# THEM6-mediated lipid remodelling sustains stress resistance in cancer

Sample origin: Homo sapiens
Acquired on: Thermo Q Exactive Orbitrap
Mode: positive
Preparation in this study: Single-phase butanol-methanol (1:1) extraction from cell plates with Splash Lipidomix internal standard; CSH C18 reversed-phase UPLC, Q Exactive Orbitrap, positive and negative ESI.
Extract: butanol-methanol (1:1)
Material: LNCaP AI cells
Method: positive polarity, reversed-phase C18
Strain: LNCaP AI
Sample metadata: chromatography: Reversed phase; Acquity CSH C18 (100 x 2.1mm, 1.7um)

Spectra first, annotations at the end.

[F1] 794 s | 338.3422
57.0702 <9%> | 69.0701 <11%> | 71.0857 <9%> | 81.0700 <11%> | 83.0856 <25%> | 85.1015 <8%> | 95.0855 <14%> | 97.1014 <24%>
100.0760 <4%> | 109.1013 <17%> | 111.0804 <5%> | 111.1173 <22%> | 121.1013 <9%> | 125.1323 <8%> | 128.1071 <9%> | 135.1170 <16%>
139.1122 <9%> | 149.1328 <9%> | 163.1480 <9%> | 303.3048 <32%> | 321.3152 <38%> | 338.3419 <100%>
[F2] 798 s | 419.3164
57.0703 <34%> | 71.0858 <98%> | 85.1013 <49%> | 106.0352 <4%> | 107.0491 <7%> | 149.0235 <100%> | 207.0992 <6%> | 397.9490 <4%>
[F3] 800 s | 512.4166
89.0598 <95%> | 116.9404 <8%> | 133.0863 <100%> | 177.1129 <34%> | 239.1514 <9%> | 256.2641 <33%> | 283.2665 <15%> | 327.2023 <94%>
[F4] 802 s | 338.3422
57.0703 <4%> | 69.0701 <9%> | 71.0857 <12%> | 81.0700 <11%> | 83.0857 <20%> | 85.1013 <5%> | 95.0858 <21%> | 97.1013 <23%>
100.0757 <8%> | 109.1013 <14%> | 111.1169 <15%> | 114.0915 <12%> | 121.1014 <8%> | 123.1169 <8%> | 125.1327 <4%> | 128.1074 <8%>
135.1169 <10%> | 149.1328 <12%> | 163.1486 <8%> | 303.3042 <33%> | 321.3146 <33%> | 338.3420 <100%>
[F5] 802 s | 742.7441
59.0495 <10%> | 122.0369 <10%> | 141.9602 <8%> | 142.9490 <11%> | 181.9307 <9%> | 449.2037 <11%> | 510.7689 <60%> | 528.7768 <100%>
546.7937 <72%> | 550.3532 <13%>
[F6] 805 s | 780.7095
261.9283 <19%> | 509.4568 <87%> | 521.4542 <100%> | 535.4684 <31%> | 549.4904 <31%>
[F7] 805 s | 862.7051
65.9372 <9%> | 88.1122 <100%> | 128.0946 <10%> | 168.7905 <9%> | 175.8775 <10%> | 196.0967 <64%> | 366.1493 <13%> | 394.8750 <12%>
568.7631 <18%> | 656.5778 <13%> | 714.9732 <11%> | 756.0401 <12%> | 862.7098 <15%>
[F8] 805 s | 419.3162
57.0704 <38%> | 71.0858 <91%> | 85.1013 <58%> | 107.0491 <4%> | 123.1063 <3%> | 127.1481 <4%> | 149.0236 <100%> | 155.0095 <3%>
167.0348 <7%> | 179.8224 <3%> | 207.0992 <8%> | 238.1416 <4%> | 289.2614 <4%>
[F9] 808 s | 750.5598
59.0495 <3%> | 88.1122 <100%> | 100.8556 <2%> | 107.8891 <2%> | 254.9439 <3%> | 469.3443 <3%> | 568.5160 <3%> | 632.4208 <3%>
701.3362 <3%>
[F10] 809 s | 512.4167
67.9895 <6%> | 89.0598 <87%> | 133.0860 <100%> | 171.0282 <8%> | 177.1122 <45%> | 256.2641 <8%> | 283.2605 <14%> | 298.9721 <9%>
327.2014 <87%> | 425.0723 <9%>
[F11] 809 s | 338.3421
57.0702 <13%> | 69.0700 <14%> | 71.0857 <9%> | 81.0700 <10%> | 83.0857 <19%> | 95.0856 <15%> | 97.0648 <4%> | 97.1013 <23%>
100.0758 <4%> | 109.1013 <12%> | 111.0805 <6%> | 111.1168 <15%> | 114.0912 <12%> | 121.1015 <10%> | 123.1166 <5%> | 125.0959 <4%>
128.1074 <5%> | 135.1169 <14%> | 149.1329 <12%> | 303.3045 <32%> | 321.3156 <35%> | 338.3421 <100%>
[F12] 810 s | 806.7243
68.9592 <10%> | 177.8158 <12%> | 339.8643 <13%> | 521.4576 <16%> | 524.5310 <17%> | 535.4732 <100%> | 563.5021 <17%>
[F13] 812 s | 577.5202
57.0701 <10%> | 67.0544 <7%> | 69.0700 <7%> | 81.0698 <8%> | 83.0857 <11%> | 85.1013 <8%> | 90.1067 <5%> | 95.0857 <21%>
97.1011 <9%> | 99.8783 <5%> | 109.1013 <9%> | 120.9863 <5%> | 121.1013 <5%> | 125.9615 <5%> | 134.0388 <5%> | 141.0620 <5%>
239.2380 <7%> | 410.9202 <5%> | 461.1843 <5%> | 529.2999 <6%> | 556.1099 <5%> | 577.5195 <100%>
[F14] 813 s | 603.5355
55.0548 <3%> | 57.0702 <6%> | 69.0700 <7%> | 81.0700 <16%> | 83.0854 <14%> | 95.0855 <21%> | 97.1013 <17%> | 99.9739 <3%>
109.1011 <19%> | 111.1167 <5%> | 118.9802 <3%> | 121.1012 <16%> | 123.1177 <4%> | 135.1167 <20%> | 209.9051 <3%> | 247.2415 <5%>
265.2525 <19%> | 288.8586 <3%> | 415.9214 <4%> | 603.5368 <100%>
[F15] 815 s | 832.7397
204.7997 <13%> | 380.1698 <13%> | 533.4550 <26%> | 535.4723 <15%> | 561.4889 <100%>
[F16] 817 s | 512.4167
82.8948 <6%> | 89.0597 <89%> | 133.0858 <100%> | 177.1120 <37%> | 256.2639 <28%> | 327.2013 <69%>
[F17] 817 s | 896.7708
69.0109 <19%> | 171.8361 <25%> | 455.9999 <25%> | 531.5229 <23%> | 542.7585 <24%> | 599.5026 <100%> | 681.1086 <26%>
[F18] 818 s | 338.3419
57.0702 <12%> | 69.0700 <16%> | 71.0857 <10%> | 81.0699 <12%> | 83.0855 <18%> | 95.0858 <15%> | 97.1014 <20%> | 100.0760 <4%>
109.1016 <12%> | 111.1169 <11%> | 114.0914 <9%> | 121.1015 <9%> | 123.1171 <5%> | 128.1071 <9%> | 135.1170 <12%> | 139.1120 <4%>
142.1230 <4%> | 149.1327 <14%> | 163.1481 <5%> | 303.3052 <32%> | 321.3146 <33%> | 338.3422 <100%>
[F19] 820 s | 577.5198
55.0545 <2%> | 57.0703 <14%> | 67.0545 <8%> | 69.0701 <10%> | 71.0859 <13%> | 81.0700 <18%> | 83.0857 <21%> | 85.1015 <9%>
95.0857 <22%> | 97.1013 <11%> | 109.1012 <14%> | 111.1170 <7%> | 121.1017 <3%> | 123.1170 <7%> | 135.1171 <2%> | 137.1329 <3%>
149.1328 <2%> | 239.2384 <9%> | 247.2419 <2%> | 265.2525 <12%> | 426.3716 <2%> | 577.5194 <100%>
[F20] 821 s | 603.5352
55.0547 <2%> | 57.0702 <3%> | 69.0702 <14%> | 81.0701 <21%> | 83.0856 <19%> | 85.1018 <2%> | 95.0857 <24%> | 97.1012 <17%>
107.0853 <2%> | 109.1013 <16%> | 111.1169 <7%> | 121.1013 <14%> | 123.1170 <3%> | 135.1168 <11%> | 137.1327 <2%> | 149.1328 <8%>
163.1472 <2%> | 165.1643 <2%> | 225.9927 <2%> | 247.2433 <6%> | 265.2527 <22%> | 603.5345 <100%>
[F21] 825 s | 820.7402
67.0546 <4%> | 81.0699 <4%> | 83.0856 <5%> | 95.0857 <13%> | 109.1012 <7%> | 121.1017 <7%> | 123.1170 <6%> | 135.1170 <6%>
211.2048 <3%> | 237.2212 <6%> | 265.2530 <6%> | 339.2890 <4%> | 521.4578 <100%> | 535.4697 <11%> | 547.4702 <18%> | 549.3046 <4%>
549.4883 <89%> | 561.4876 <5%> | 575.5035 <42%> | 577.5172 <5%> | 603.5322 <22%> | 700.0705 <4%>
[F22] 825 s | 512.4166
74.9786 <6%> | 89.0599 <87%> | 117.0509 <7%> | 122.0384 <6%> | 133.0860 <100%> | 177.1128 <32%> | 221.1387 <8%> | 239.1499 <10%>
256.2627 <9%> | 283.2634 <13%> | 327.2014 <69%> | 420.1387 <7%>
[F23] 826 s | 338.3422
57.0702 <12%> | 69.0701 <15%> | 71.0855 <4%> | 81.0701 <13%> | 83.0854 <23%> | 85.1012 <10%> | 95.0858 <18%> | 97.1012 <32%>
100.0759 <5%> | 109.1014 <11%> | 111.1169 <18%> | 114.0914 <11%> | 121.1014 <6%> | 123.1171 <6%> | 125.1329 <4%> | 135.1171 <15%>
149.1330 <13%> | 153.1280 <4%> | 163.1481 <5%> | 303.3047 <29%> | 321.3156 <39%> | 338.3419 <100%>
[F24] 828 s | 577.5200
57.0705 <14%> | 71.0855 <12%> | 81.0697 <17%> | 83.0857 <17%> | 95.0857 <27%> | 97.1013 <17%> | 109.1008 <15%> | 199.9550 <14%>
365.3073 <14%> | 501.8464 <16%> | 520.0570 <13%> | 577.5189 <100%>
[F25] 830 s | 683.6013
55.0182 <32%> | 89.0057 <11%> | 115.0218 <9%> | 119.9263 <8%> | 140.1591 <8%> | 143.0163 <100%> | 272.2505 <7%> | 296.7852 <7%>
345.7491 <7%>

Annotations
F1 (338.3422): C22H43NO, seen as [M+H]+: FA 22:1 amide. The chain is known only by its carbons and double bonds. Belongs to fatty acid amide.
F2 (419.3164): Precursor ion composition C26H43O4+; no structure assigned.
F3 (512.4166): Fragment formulas: 133.0863 C6H13O3+, 89.0598 C4H9O2+. Ion formula C26H58NO8+; adduct and structure open. Likely class: Organooxygen compounds. (p = 0.99)
F4 (338.3422): C22H43NO, seen as [M+H]+: FA 22:1 amide. Compound class: fatty acid amide.
F5 (742.7441): Unassigned.
F6 (780.7095): Level 3: TG 45:1 | C48H90O6 | [M+NH4]+. Sum composition; the individual chains are not resolved.
F7 (862.7051): No confident match or formula.
F8 (419.3162): Fragments: 149.0236 C8H5O3+, 85.1013 C6H13+, 71.0858 C5H11+. Formula only (level 4): ion C26H43O4+; adduct uncertain.
F9 (750.5598): Not annotated.
F10 (512.4167): Peaks explained: 327.2014 C14H31O8+, 133.0860 C6H13O3+, 89.0598 C4H9O2+. Likely formula C26H54O8 ([M+NH4]+, ion C26H58NO8+). Likely class: Organooxygen compounds. (p = 0.94).
Candidates for C26H54O8 [M+NH4]+, with the chance of each: 0.30 Dodecylheptaglycol, CCCCCCCCCCCCOCCOCCOCCOCCOCCOCCOCCO; 0.05 CCCCCCCCCCC(C)OCCOCCOCCOCCOCCOCCOCCO (in silico); 0.65 something else
F11 (338.3421): Fragment formulas: 321.3156 C22H41O+, 303.3045 C22H39+, 111.1168 C8H15+, 97.1013 C7H13+, 95.0856 C7H11+, 83.0857 C6H11+. C22H43NO, seen as [M+H]+: FA 22:1 amide. Class: fatty acid amide.
F12 (806.7243): Likely formula C50H92O6 ([M+NH4]+, ion C50H96NO6+). Likely class: Glycerolipids. (p = 0.95)
F13 (577.5202): Ion formula C37H69O4+; adduct and structure open.
F14 (603.5355): Likely formula C39H72O5 ([M+H-H2O]+, ion C39H71O4+). Likely class: Glycerolipids.
F15 (832.7397): Likely formula C52H94O6 ([M+NH4]+, ion C52H98NO6+). Likely class: Glycerolipids. (p = 0.95)
F16 (512.4167): Ion formula C26H58NO8+; adduct and structure open. Likely class: Organooxygen compounds.
F17 (896.7708): Level 3: TG 54:6 | C57H98O6 | [M+NH4]+. Sum composition; the individual chains are not resolved.
F18 (338.3419): Losses: H3N (ammonia) to 321.3146. [M+H]+ of FA 22:1 amide, C22H43NO; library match, given at the level the spectrum supports. Class: fatty acid amide.
F19 (577.5198): Ion formula C37H69O4+; adduct and structure open. Likely class: Glycerolipids.
F20 (603.5352): Ion formula C39H71O4+; adduct and structure open. Likely class: Glycerolipids.
F21 (820.7402): triacylglycerol; TG 48:2; C51H94O6; [M+NH4]+. Sum composition; the individual chains are not resolved.
F22 (512.4166): Fragments: 327.2014 C14H31O8+, 256.2627 C16H34NO+, 239.1499 C10H23O6+, 177.1128 C8H17O4+, 133.0860 C6H13O3+, 89.0599 C4H9O2+. Likely formula C26H54O8 ([M+NH4]+, ion C26H58NO8+). Likely class: Organooxygen compounds. (p = 0.94).
Candidates for C26H54O8 [M+NH4]+, with the chance of each: 0.30 Dodecylheptaglycol, CCCCCCCCCCCCOCCOCCOCCOCCOCCOCCOCCO; 0.05 CCCCCCCCCCC(C)OCCOCCOCCOCCOCCOCCOCCO (in silico); 0.65 something else
F23 (338.3422): C22H43NO, seen as [M+H]+: FA 22:1 amide. Double-bond position and branching are not determined. Class: fatty acid amide.
F24 (577.5200): Peaks explained: 109.1008 C8H13+, 97.1013 C7H13+, 95.0857 C7H11+, 83.0857 C6H11+, 81.0697 C6H9+, 57.0705 C4H9+. Likely formula C37H70O5 ([M+H-H2O]+, ion C37H69O4+). Likely class: Glycerolipids. (p = 0.95)
F25 (683.6013): Not annotated.
